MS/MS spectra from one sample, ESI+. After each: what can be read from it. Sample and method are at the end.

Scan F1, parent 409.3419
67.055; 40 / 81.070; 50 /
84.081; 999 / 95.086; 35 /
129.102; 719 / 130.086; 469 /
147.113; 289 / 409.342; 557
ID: Ion C24H45N2O3+, likely [M+H]+ of C24H44N2O3; structure open. Class: Carboxylic acids and derivatives. tR 5.8 min.
Assigned peaks: 409.342 C24H45N2O3+ (precursor) | 147.113 C6H15N2O2+ | 130.086 C6H12NO2+ | 129.102 C6H13N2O+ | 84.081 C5H10N+ | 81.070 C6H9+

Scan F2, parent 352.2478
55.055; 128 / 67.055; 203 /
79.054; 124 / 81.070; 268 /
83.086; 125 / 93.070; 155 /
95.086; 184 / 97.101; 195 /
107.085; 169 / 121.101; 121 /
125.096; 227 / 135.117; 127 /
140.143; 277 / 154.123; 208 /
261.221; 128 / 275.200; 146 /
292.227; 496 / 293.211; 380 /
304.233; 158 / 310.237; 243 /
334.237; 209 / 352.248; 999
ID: Composition C20H34NO4+; not identified further. tR 5.9 min.
Assigned peaks: 352.248 C20H34NO4+ (precursor) | 334.237 C20H32NO3+ (H2O lost) | 310.237 C18H32NO3+ (C2H2O lost) | 293.211 C18H29O3+ (C2H5NO lost) | 292.227 C18H30NO2+ (C2H4O2 lost) | 275.200 C18H27O2+ (C2H7NO2 lost) | 261.221 C18H29O+ (C2H5NO3 lost) | 154.123 C9H16NO+ (C11H18O3 lost) | 140.143 C9H18N+ | 135.117 C10H15+ | 125.096 C8H13O+ | 107.085 C8H11+ | 97.101 C7H13+ | 95.086 C7H11+ | 93.070 C7H9+ | 83.086 C6H11+ | 81.070 C6H9+ | 79.054 C6H7+ | 67.055 C5H7+ | 55.055 C4H7+

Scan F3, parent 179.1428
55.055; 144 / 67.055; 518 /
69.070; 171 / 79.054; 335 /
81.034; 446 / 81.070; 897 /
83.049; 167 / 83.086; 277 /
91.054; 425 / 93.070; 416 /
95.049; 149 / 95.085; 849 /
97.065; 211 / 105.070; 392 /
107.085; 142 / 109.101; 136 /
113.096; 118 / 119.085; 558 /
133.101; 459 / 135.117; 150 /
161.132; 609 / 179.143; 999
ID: Level 3: related to the [M+H-2H2O]+ ion of 12-Hydroxy lauric acid, O=C(O)CCCCCCCCCCCO, with -H2 (-2.0157 Da). That gives C12H19O+. The link is tentative. tR 6.0 min.
Assigned peaks: 179.143 C12H19O+ (precursor) | 161.132 C12H17+ (H2O lost) | 135.117 C10H15+ (C2H4O lost) | 133.101 C10H13+ (C2H6O lost) | 119.085 C9H11+ (C3H8O lost) | 113.096 C7H13O+ (C5H6 lost) | 109.101 C8H13+ (C4H6O lost) | 107.085 C8H11+ (C4H8O lost) | 105.070 C8H9+ (C4H10O lost) | 97.065 C6H9O+ (C6H10 lost) | 95.085 C7H11+ (C5H8O lost) | 95.049 C6H7O+ (C6H12 lost) | 93.070 C7H9+ (C5H10O lost) | 91.054 C7H7+ (C5H12O lost) | 83.086 C6H11+ (C6H8O lost) | 83.049 C5H7O+ (C7H12 lost) | 81.070 C6H9+ (C6H10O lost) | 81.034 C5H5O+ (C7H14 lost) | 79.054 C6H7+ (C6H12O lost) | 69.070 C5H9+ (C7H10O lost) | 67.055 C5H7+ (C7H12O lost) | 55.055 C4H7+ (C8H12O lost)

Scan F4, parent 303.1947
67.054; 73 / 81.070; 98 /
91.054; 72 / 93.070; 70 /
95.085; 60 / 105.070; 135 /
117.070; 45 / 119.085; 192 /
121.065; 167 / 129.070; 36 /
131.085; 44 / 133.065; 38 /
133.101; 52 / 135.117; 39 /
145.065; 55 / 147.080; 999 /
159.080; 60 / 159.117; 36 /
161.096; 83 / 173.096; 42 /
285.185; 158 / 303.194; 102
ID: Composition C19H27O3+; not identified further. tR 6.2 min.
Assigned peaks: 303.194 C19H27O3+ (precursor) | 285.185 C19H25O2+ (H2O lost) | 173.096 C12H13O+ (C7H14O2 lost) | 161.096 C11H13O+ (C8H14O2 lost) | 159.080 C11H11O+ (C8H16O2 lost) | 147.080 C10H11O+ (C9H16O2 lost) | 145.065 C10H9O+ (C9H18O2 lost) | 133.101 C10H13+ (C9H14O3 lost) | 131.085 C10H11+ (C9H16O3 lost) | 121.065 C8H9O+ (C11H18O2 lost) | 119.085 C9H11+ (C10H16O3 lost) | 117.070 C9H9+ (C10H18O3 lost) | 105.070 C8H9+ (C11H18O3 lost) | 95.085 C7H11+ | 93.070 C7H9+ | 91.054 C7H7+ | 81.070 C6H9+ | 67.054 C5H7+

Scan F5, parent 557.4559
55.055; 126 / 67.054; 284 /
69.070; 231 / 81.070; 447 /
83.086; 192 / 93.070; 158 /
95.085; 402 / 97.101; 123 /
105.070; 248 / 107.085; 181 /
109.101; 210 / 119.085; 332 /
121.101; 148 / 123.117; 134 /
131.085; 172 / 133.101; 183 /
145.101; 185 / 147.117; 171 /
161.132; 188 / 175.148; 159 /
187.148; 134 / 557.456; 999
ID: Composition C36H61O4+; not identified further. Class: Fatty Acyls. tR 6.2 min.
Assigned peaks: 557.456 C36H61O4+ (precursor) | 187.148 C14H19+ | 175.148 C13H19+ | 161.132 C12H17+ | 147.117 C11H15+ | 145.101 C11H13+ | 133.101 C10H13+ | 131.085 C10H11+ | 123.117 C9H15+ | 119.085 C9H11+ | 109.101 C8H13+ | 107.085 C8H11+ | 105.070 C8H9+ | 97.101 C7H13+ | 95.085 C7H11+ | 93.070 C7H9+ | 83.086 C6H11+ | 81.070 C6H9+ | 69.070 C5H9+ | 67.054 C5H7+ | 55.055 C4H7+

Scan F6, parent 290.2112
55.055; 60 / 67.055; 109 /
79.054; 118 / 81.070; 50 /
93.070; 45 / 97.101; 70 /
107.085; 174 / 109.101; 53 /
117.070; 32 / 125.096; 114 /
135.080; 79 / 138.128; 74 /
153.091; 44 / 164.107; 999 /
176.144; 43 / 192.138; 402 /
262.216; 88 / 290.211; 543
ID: Composition C18H28NO2+; not identified further. tR 6.1 min.
Assigned peaks: 290.211 C18H28NO2+ (precursor) | 262.216 C17H28NO+ (CO lost) | 192.138 C12H18NO+ (C6H10O lost) | 176.144 C12H18N+ (C6H10O2 lost) | 164.107 C10H14NO+ (C8H14O lost) | 153.091 C9H13O2+ (C9H15N lost) | 138.128 C9H16N+ (C9H12O2 lost) | 135.080 C9H11O+ (C9H17NO lost) | 125.096 C8H13O+ (C10H15NO lost) | 109.101 C8H13+ (C10H15NO2 lost) | 107.085 C8H11+ (C10H17NO2 lost) | 97.101 C7H13+ (C11H15NO2 lost) | 93.070 C7H9+ (C11H19NO2 lost) | 81.070 C6H9+ | 79.054 C6H7+ | 67.055 C5H7+ | 55.055 C4H7+

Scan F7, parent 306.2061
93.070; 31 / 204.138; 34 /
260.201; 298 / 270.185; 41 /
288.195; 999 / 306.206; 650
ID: Composition C18H28NO3+; not identified further. tR 6.2 min.
Assigned peaks: 306.206 C18H28NO3+ (precursor) | 288.195 C18H26NO2+ (H2O lost) | 270.185 C18H24NO+ (2 H2O lost) | 260.201 C17H26NO+ (CH2O2 lost)

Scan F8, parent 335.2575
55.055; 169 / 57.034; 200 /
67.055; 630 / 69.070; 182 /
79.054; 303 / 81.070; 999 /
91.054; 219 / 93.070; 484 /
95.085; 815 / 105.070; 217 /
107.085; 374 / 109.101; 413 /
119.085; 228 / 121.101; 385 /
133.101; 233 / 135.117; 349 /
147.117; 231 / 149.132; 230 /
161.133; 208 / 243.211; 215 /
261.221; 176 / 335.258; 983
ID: Composition C21H35O3+; not identified further. tR 5.9 min.
Assigned peaks: 335.258 C21H35O3+ (precursor) | 261.221 C18H29O+ (C3H6O2 lost) | 243.211 C18H27+ (C3H8O3 lost) | 161.133 C12H17+ (C9H18O3 lost) | 149.132 C11H17+ (C10H18O3 lost) | 147.117 C11H15+ (C10H20O3 lost) | 135.117 C10H15+ | 133.101 C10H13+ | 119.085 C9H11+ | 109.101 C8H13+ | 107.085 C8H11+ | 105.070 C8H9+ | 95.085 C7H11+ | 93.070 C7H9+ | 91.054 C7H7+ | 81.070 C6H9+ | 79.054 C6H7+ | 69.070 C5H9+ | 67.055 C5H7+ | 57.034 C3H5O+ | 55.055 C4H7+

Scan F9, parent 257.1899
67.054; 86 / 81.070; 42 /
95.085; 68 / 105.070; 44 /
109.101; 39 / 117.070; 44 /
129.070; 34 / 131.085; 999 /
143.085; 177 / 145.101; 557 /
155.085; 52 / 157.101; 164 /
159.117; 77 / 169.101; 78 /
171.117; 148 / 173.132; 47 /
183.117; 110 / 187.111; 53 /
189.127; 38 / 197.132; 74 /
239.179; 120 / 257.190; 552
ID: Composition C18H25O+; not identified further. tR 6.1 min.
Assigned peaks: 257.190 C18H25O+ (precursor) | 239.179 C18H23+ (H2O lost) | 197.132 C15H17+ (C3H8O lost) | 187.111 C13H15O+ (C5H10 lost) | 183.117 C14H15+ (C4H10O lost) | 173.132 C13H17+ (C5H8O lost) | 171.117 C13H15+ (C5H10O lost) | 169.101 C13H13+ (C5H12O lost) | 159.117 C12H15+ (C6H10O lost) | 157.101 C12H13+ (C6H12O lost) | 155.085 C12H11+ (C6H14O lost) | 145.101 C11H13+ (C7H12O lost) | 143.085 C11H11+ (C7H14O lost) | 131.085 C10H11+ (C8H14O lost) | 117.070 C9H9+ (C9H16O lost) | 105.070 C8H9+ (C10H16O lost) | 95.085 C7H11+ (C11H14O lost) | 81.070 C6H9+ (C12H16O lost) | 67.054 C5H7+ (C13H18O lost)

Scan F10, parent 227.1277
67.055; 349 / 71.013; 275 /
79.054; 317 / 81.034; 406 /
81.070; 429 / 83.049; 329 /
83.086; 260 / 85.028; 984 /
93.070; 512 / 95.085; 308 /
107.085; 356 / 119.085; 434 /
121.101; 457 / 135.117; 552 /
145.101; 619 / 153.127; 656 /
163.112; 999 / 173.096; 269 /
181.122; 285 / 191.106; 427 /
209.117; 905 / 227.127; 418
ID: Ion C12H19O4+, likely [M+H]+ of C12H18O4; structure open. tR 5.9 min.
Assigned peaks: 227.127 C12H19O4+ (precursor) | 209.117 C12H17O3+ (H2O lost) | 191.106 C12H15O2+ (2 H2O lost) | 181.122 C11H17O2+ (CH2O2 lost) | 173.096 C12H13O+ (3 H2O lost) | 163.112 C11H15O+ (CH2O2 + H2O lost) | 153.127 C10H17O+ (C2H2O3 lost) | 145.101 C11H13+ (CH6O4 lost) | 135.117 C10H15+ (C2H4O4 lost) | 119.085 C9H11+ (C3H8O4 lost) | 107.085 C8H11+ (C4H8O4 lost) | 95.085 C7H11+ (C5H8O4 lost) | 93.070 C7H9+ (C5H10O4 lost) | 85.028 C4H5O2+ (C8H14O2 lost) | 83.086 C6H11+ (C6H8O4 lost) | 83.049 C5H7O+ (C7H12O3 lost) | 81.070 C6H9+ (C6H10O4 lost) | 81.034 C5H5O+ (C7H14O3 lost) | 79.054 C6H7+ (C6H12O4 lost) | 71.013 C3H3O2+ (C9H16O2 lost) | 67.055 C5H7+ (C7H12O4 lost)

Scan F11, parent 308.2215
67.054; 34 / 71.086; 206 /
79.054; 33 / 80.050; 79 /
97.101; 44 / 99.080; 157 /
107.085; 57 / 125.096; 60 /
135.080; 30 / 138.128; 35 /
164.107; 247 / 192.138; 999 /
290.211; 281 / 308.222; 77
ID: Ion C18H30NO3+, likely [M+H]+ of C18H29NO3; structure open. tR 6.1 min.
Assigned peaks: 308.222 C18H30NO3+ (precursor) | 290.211 C18H28NO2+ (H2O lost) | 192.138 C12H18NO+ (C6H12O2 lost) | 164.107 C10H14NO+ (C8H16O2 lost) | 125.096 C8H13O+ (C10H17NO2 lost) | 107.085 C8H11+ | 99.080 C6H11O+ | 97.101 C7H13+ | 80.050 C5H6N+ | 71.086 C5H11+

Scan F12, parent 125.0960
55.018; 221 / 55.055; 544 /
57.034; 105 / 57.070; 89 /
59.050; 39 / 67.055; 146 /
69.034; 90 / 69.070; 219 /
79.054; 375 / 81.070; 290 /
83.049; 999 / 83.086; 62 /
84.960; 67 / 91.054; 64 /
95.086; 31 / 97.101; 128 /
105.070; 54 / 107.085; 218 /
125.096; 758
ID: Composition C8H13O+; not identified further. Possibly formed in the source. tR 6.0 min.
Assigned peaks: 125.096 C8H13O+ (precursor) | 107.085 C8H11+ (H2O lost) | 97.101 C7H13+ (CO lost) | 91.054 C7H7+ (CH6O lost) | 83.086 C6H11+ (C2H2O lost) | 83.049 C5H7O+ (C3H6 lost) | 81.070 C6H9+ (C2H4O lost) | 79.054 C6H7+ (C2H6O lost) | 69.070 C5H9+ (C3H4O lost) | 69.034 C4H5O+ (C4H8 lost) | 67.055 C5H7+ (C3H6O lost) | 57.070 C4H9+ (C4H4O lost) | 57.034 C3H5O+ (C5H8 lost) | 55.055 C4H7+ (C4H6O lost) | 55.018 C3H3O+ (C5H10 lost)

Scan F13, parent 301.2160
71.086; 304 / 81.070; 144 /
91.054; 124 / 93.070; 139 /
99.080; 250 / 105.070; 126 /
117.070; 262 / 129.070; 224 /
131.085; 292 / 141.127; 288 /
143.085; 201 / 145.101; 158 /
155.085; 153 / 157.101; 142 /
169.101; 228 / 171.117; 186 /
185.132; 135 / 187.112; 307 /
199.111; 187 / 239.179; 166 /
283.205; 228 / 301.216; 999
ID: Composition C20H29O2+; not identified further. tR 5.9 min.
Assigned peaks: 301.216 C20H29O2+ (precursor) | 283.205 C20H27O+ (H2O lost) | 239.179 C18H23+ (C2H6O2 lost) | 199.111 C14H15O+ (C6H14O lost) | 187.112 C13H15O+ (C7H14O lost) | 185.132 C14H17+ (C6H12O2 lost) | 171.117 C13H15+ (C7H14O2 lost) | 169.101 C13H13+ (C7H16O2 lost) | 157.101 C12H13+ (C8H16O2 lost) | 155.085 C12H11+ (C8H18O2 lost) | 145.101 C11H13+ (C9H16O2 lost) | 143.085 C11H11+ (C9H18O2 lost) | 141.127 C9H17O+ (C11H12O lost) | 131.085 C10H11+ (C10H18O2 lost) | 129.070 C10H9+ (C10H20O2 lost) | 117.070 C9H9+ (C11H20O2 lost) | 105.070 C8H9+ (C12H20O2 lost) | 99.080 C6H11O+ | 93.070 C7H9+ | 91.054 C7H7+ | 81.070 C6H9+ | 71.086 C5H11+

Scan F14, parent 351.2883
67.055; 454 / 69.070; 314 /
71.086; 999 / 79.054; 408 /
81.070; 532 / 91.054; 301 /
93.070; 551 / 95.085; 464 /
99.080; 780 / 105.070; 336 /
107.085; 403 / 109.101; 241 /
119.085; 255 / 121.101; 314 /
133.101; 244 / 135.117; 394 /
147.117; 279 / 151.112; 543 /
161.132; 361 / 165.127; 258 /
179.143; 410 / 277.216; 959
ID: Level 3: related to FA 18:3;O, with +C4H8 (+56.0626 Da). Likely C22H38O3, observed as [M+H]+. Suggests C4H8 more (longer chain). tR 6.1 min.
Assigned peaks: 277.216 C18H29O2+ (C4H10O lost) | 179.143 C12H19O+ (C10H20O2 lost) | 165.127 C11H17O+ (C11H22O2 lost) | 161.132 C12H17+ (C10H22O3 lost) | 151.112 C10H15O+ | 147.117 C11H15+ | 135.117 C10H15+ | 133.101 C10H13+ | 119.085 C9H11+ | 109.101 C8H13+ | 107.085 C8H11+ | 105.070 C8H9+ | 99.080 C6H11O+ | 95.085 C7H11+ | 93.070 C7H9+ | 91.054 C7H7+ | 81.070 C6H9+ | 79.054 C6H7+ | 71.086 C5H11+ | 69.070 C5H9+ | 67.055 C5H7+

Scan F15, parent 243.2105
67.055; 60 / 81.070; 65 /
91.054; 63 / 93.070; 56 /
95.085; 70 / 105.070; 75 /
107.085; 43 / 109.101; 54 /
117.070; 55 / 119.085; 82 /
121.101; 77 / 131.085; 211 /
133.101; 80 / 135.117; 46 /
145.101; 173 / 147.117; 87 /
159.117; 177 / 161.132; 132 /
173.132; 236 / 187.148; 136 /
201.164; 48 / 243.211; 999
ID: Composition C18H27+; not identified further. tR 5.9 min.
Assigned peaks: 243.211 C18H27+ (precursor) | 201.164 C15H21+ (C3H6 lost) | 187.148 C14H19+ (C4H8 lost) | 173.132 C13H17+ (C5H10 lost) | 161.132 C12H17+ (C6H10 lost) | 159.117 C12H15+ (C6H12 lost) | 147.117 C11H15+ (C7H12 lost) | 145.101 C11H13+ (C7H14 lost) | 135.117 C10H15+ (C8H12 lost) | 133.101 C10H13+ (C8H14 lost) | 131.085 C10H11+ (C8H16 lost) | 119.085 C9H11+ (C9H16 lost) | 117.070 C9H9+ (C9H18 lost) | 109.101 C8H13+ (C10H14 lost) | 107.085 C8H11+ (C10H16 lost) | 105.070 C8H9+ (C10H18 lost) | 95.085 C7H11+ (C11H16 lost) | 93.070 C7H9+ (C11H18 lost) | 91.054 C7H7+ (C11H20 lost) | 81.070 C6H9+ (C12H18 lost) | 67.055 C5H7+ (C13H20 lost)

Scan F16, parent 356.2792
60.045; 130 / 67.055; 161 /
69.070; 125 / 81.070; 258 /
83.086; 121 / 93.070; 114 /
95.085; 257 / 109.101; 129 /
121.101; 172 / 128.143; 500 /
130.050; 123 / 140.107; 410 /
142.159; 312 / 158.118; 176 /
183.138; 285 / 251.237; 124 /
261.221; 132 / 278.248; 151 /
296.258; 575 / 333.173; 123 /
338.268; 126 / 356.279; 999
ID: Ion C20H38NO4+, likely [M+H]+ of C20H37NO4; structure open. tR 6.0 min.
Assigned peaks: 356.279 C20H38NO4+ (precursor) | 338.268 C20H36NO3+ (H2O lost) | 296.258 C18H34NO2+ (C2H4O2 lost) | 278.248 C18H32NO+ (C2H6O3 lost) | 261.221 C18H29O+ (C2H9NO3 lost) | 251.237 C17H31O+ (C3H7NO3 lost) | 183.138 C11H19O2+ (C9H19NO2 lost) | 158.118 C8H16NO2+ (C12H22O2 lost) | 142.159 C9H20N+ | 140.107 C8H14NO+ | 130.050 C5H8NO3+ | 128.143 C8H18N+ | 109.101 C8H13+ | 95.085 C7H11+ | 93.070 C7H9+ | 83.086 C6H11+ | 81.070 C6H9+ | 69.070 C5H9+ | 67.055 C5H7+ | 60.045 C2H6NO+

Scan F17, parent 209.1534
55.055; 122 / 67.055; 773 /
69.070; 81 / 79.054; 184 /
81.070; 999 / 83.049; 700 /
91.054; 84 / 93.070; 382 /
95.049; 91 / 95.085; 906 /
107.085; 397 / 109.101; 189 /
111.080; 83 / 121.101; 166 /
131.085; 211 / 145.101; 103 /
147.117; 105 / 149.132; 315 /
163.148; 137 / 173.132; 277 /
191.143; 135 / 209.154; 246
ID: Composition C13H21O2+; not identified further. tR 6.3 min.
Assigned peaks: 209.154 C13H21O2+ (precursor) | 191.143 C13H19O+ (H2O lost) | 173.132 C13H17+ (2 H2O lost) | 163.148 C12H19+ (CH2O2 lost) | 149.132 C11H17+ (C2H4O2 lost) | 147.117 C11H15+ (C2H6O2 lost) | 145.101 C11H13+ (C2H8O2 lost) | 131.085 C10H11+ (C3H10O2 lost) | 111.080 C7H11O+ (C6H10O lost) | 109.101 C8H13+ (C5H8O2 lost) | 107.085 C8H11+ (C5H10O2 lost) | 95.085 C7H11+ (C6H10O2 lost) | 95.049 C6H7O+ (C7H14O lost) | 93.070 C7H9+ (C6H12O2 lost) | 91.054 C7H7+ (C6H14O2 lost) | 83.049 C5H7O+ (C8H14O lost) | 81.070 C6H9+ (C7H12O2 lost) | 79.054 C6H7+ (C7H14O2 lost) | 69.070 C5H9+ (C8H12O2 lost) | 67.055 C5H7+ (C8H14O2 lost) | 55.055 C4H7+ (C9H14O2 lost)

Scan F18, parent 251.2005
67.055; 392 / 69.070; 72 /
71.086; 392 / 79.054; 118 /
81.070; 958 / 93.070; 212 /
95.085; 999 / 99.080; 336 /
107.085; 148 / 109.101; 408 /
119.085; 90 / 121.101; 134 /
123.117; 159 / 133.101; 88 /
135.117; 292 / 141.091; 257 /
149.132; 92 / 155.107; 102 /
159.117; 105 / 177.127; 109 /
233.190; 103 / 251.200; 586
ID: Composition C16H27O2+; not identified further. tR 6.1 min.
Assigned peaks: 251.200 C16H27O2+ (precursor) | 233.190 C16H25O+ (H2O lost) | 177.127 C12H17O+ (C4H10O lost) | 155.107 C9H15O2+ (C7H12 lost) | 149.132 C11H17+ (C5H10O2 lost) | 141.091 C8H13O2+ (C8H14 lost) | 135.117 C10H15+ (C6H12O2 lost) | 133.101 C10H13+ (C6H14O2 lost) | 123.117 C9H15+ (C7H12O2 lost) | 119.085 C9H11+ (C7H16O2 lost) | 109.101 C8H13+ (C8H14O2 lost) | 107.085 C8H11+ (C8H16O2 lost) | 99.080 C6H11O+ (C10H16O lost) | 95.085 C7H11+ (C9H16O2 lost) | 93.070 C7H9+ (C9H18O2 lost) | 81.070 C6H9+ (C10H18O2 lost) | 79.054 C6H7+ (C10H20O2 lost) | 71.086 C5H11+ (C11H16O2 lost) | 69.070 C5H9+ (C11H18O2 lost) | 67.055 C5H7+ (C11H20O2 lost)

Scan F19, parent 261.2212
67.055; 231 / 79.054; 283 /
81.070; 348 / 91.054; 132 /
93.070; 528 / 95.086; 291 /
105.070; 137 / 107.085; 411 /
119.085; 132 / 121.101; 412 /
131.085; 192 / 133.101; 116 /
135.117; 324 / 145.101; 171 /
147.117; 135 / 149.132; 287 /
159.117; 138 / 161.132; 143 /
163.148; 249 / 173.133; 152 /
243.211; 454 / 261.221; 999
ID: Composition C18H29O+; not identified further. Class: Fatty Acyls. tR 6.0 min.
Assigned peaks: 261.221 C18H29O+ (precursor) | 243.211 C18H27+ (H2O lost) | 173.133 C13H17+ (C5H12O lost) | 163.148 C12H19+ (C6H10O lost) | 161.132 C12H17+ (C6H12O lost) | 159.117 C12H15+ (C6H14O lost) | 149.132 C11H17+ (C7H12O lost) | 147.117 C11H15+ (C7H14O lost) | 145.101 C11H13+ (C7H16O lost) | 135.117 C10H15+ (C8H14O lost) | 133.101 C10H13+ (C8H16O lost) | 131.085 C10H11+ (C8H18O lost) | 119.085 C9H11+ (C9H18O lost) | 107.085 C8H11+ (C10H18O lost) | 105.070 C8H9+ (C10H20O lost) | 95.086 C7H11+ (C11H18O lost) | 93.070 C7H9+ (C11H20O lost) | 91.054 C7H7+ (C11H22O lost) | 81.070 C6H9+ (C12H20O lost) | 79.054 C6H7+ (C12H22O lost) | 67.055 C5H7+ (C13H22O lost)

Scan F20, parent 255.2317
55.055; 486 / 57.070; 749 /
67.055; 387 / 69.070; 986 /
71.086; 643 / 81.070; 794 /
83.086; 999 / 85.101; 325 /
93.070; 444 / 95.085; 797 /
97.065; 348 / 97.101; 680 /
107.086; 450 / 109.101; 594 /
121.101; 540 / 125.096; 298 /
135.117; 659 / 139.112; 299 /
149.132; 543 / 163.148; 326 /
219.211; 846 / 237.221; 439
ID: Composition C16H31O2+; not identified further. Class: Fatty Acyls. tR 6.3 min.
Assigned peaks: 237.221 C16H29O+ (H2O lost) | 219.211 C16H27+ (2 H2O lost) | 139.112 C9H15O+ (C7H16O lost) | 135.117 C10H15+ (C6H16O2 lost) | 125.096 C8H13O+ (C8H18O lost) | 109.101 C8H13+ (C8H18O2 lost) | 107.086 C8H11+ (C8H20O2 lost) | 97.101 C7H13+ (C9H18O2 lost) | 97.065 C6H9O+ (C10H22O lost) | 95.085 C7H11+ (C9H20O2 lost) | 93.070 C7H9+ (C9H22O2 lost) | 85.101 C6H13+ (C10H18O2 lost) | 83.086 C6H11+ (C10H20O2 lost) | 81.070 C6H9+ (C10H22O2 lost) | 71.086 C5H11+ (C11H20O2 lost) | 69.070 C5H9+ (C11H22O2 lost) | 67.055 C5H7+ (C11H24O2 lost) | 57.070 C4H9+ (C12H22O2 lost) | 55.055 C4H7+

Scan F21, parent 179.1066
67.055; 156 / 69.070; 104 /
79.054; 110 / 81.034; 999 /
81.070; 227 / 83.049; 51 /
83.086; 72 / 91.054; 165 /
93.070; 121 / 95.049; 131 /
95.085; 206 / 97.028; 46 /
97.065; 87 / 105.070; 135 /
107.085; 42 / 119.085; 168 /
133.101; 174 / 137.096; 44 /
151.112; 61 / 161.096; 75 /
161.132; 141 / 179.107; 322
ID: Composition C11H15O2+; not identified further. tR 5.9 min.
Assigned peaks: 179.107 C11H15O2+ (precursor) | 161.096 C11H13O+ (H2O lost) | 151.112 C10H15O+ (CO lost) | 137.096 C9H13O+ (C2H2O lost) | 133.101 C10H13+ (CH2O2 lost) | 119.085 C9H11+ (C2H4O2 lost) | 107.085 C8H11+ (C3H4O2 lost) | 105.070 C8H9+ (C3H6O2 lost) | 97.065 C6H9O+ (C5H6O lost) | 97.028 C5H5O2+ (C6H10 lost) | 95.085 C7H11+ (C4H4O2 lost) | 95.049 C6H7O+ (C5H8O lost) | 93.070 C7H9+ (C4H6O2 lost) | 91.054 C7H7+ (C4H8O2 lost) | 83.086 C6H11+ (C5H4O2 lost) | 83.049 C5H7O+ (C6H8O lost) | 81.070 C6H9+ (C5H6O2 lost) | 81.034 C5H5O+ (C6H10O lost) | 79.054 C6H7+ (C5H8O2 lost) | 69.070 C5H9+ (C6H6O2 lost) | 67.055 C5H7+ (C6H8O2 lost)

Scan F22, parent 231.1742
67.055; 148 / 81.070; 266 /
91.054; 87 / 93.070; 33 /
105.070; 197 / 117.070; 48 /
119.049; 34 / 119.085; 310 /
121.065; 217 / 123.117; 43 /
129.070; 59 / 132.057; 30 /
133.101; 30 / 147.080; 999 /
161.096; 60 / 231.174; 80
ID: Composition C16H23O+; not identified further. tR 6.2 min.
Assigned peaks: 231.174 C16H23O+ (precursor) | 161.096 C11H13O+ (C5H10 lost) | 147.080 C10H11O+ (C6H12 lost) | 129.070 C10H9+ (C6H14O lost) | 123.117 C9H15+ (C7H8O lost) | 121.065 C8H9O+ (C8H14 lost) | 119.085 C9H11+ (C7H12O lost) | 117.070 C9H9+ (C7H14O lost) | 105.070 C8H9+ (C8H14O lost) | 91.054 C7H7+ (C9H16O lost) | 81.070 C6H9+ (C10H14O lost) | 67.055 C5H7+ (C11H16O lost)

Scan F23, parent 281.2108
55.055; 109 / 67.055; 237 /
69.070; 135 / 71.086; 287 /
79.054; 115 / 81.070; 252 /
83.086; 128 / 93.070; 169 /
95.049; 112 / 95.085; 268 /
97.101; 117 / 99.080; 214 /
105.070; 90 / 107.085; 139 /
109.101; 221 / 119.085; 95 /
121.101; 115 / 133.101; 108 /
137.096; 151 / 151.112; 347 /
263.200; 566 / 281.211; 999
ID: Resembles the [M+H]+ spectrum of FA 18:3;O (m/z 295.2268); the precursor differs by -CH2. So [M+H]+ of C17H28O3. Probably one CH2 fewer (demethylated form or lower homolog); the site is not known. The scaffold is a hypothesis. tR 5.9 min.
Assigned peaks: 281.211 C17H29O3+ (precursor) | 263.200 C17H27O2+ (H2O lost) | 151.112 C10H15O+ (C7H14O2 lost) | 137.096 C9H13O+ (C8H16O2 lost) | 133.101 C10H13+ (C7H16O3 lost) | 119.085 C9H11+ (C8H18O3 lost) | 109.101 C8H13+ (C9H16O3 lost) | 107.085 C8H11+ (C9H18O3 lost) | 105.070 C8H9+ (C9H20O3 lost) | 99.080 C6H11O+ (C11H18O2 lost) | 97.101 C7H13+ (C10H16O3 lost) | 95.085 C7H11+ (C10H18O3 lost) | 95.049 C6H7O+ (C11H22O2 lost) | 93.070 C7H9+ (C10H20O3 lost) | 83.086 C6H11+ (C11H18O3 lost) | 81.070 C6H9+ | 79.054 C6H7+ | 71.086 C5H11+ | 69.070 C5H9+ | 67.055 C5H7+ | 55.055 C4H7+

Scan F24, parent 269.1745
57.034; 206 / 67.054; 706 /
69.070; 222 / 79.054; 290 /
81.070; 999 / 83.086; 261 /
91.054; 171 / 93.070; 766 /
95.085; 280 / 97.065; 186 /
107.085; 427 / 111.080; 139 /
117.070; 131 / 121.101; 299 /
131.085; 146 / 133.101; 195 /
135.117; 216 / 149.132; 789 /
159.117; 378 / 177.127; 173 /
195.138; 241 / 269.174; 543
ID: Composition C15H25O4+; not identified further. tR 6.1 min.
Assigned peaks: 269.174 C15H25O4+ (precursor) | 195.138 C12H19O2+ (C3H6O2 lost) | 177.127 C12H17O+ (C3H8O3 lost) | 159.117 C12H15+ (C3H10O4 lost) | 149.132 C11H17+ (C4H8O4 lost) | 135.117 C10H15+ (C5H10O4 lost) | 133.101 C10H13+ (C5H12O4 lost) | 131.085 C10H11+ (C5H14O4 lost) | 117.070 C9H9+ (C6H16O4 lost) | 111.080 C7H11O+ (C8H14O3 lost) | 107.085 C8H11+ (C7H14O4 lost) | 97.065 C6H9O+ (C9H16O3 lost) | 95.085 C7H11+ (C8H14O4 lost) | 93.070 C7H9+ (C8H16O4 lost) | 91.054 C7H7+ (C8H18O4 lost) | 83.086 C6H11+ (C9H14O4 lost) | 81.070 C6H9+ (C9H16O4 lost) | 79.054 C6H7+ (C9H18O4 lost) | 69.070 C5H9+ | 67.054 C5H7+ | 57.034 C3H5O+

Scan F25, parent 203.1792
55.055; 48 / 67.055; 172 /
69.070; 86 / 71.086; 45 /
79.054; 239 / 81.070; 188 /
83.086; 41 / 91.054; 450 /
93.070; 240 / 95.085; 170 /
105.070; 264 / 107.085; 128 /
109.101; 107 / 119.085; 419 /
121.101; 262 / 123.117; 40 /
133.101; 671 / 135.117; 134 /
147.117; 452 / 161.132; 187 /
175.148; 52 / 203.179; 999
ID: Composition C15H23+; not identified further. tR 6.1 min.
Assigned peaks: 203.179 C15H23+ (precursor) | 175.148 C13H19+ (C2H4 lost) | 161.132 C12H17+ (C3H6 lost) | 147.117 C11H15+ (C4H8 lost) | 135.117 C10H15+ (C5H8 lost) | 133.101 C10H13+ (C5H10 lost) | 123.117 C9H15+ (C6H8 lost) | 119.085 C9H11+ (C6H12 lost) | 109.101 C8H13+ (C7H10 lost) | 107.085 C8H11+ (C7H12 lost) | 105.070 C8H9+ (C7H14 lost) | 95.085 C7H11+ (C8H12 lost) | 93.070 C7H9+ (C8H14 lost) | 91.054 C7H7+ (C8H16 lost) | 83.086 C6H11+ (C9H12 lost) | 81.070 C6H9+ (C9H14 lost) | 79.054 C6H7+ (C9H16 lost) | 71.086 C5H11+ (C10H12 lost) | 69.070 C5H9+ (C10H14 lost) | 67.055 C5H7+ (C10H16 lost) | 55.055 C4H7+ (C11H16 lost)

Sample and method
Source given for the study: environmental samples
Acquired on: Q Exactive
Method: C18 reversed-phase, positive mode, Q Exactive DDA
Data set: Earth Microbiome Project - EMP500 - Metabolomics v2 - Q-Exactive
